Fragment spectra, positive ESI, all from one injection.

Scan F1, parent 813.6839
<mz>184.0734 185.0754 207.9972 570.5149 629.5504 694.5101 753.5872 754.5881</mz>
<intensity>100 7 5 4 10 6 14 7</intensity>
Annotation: Lipid: SM 42:2;O2 (C47H93N2O6P, [M+H]+). Sum composition; the individual chains are not resolved. It comes off at 518 s.
Peak assignments: 184.0734: C5H15NO4P+

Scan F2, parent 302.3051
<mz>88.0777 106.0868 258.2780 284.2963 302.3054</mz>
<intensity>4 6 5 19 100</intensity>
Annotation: Ion C18H40NO2+, likely [M+H]+ of C18H39NO2; structure open. Estimated probability 0.93. It comes off at 386 s.
Peak assignments: 302.3054: C18H40NO2+ (precursor); 284.2963: C18H38NO+ (H2O lost); 258.2780: C16H36NO+ (C2H4O lost); 106.0868: C4H12NO2+ (C14H28 lost)
Possible structures for C18H39NO2 [M+H]+ (probability): 2,2'-(Tetradecylimino)diethanol, CCCCCCCCCCCCCCN(CCO)CCO, p=35%; something else, p=65%

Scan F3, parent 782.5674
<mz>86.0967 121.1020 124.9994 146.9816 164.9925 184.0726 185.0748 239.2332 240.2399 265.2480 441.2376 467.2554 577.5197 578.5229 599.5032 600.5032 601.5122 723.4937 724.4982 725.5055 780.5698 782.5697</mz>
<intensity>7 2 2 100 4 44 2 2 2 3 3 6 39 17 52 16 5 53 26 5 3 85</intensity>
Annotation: [M+Na]+ of PC 34:1, C42H82NO8P. Estimated probability 0.94. It comes off at 556 s.
Peak assignments: 782.5697: C42H82NNaO8P+ (precursor); 725.5055: C39H75NaO8P+ (C3H7N lost); 723.4937: C39H73NaO8P+ (C3H9N lost); 467.2554: C23H41NaO6P+; 164.9925: C2H7NaO5P+; 146.9816: C2H5NaO4P+; 86.0967: C5H12N+

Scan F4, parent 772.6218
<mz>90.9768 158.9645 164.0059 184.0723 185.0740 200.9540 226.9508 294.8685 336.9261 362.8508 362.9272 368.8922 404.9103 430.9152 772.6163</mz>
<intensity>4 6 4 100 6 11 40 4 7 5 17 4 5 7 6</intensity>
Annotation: Lipid: PC O-36:2 (C44H86NO7P, [M+H]+). Only the total of carbons and double bonds is known. It comes off at 789 s.
Peak assignments: 772.6163: C44H87NO7P+ (precursor); 184.0723: C5H15NO4P+

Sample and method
Mass spectrometer: maXis
This injection: method: C18 RP-UHPLC, positive ESI, maXis Impact; run type: blank
Project: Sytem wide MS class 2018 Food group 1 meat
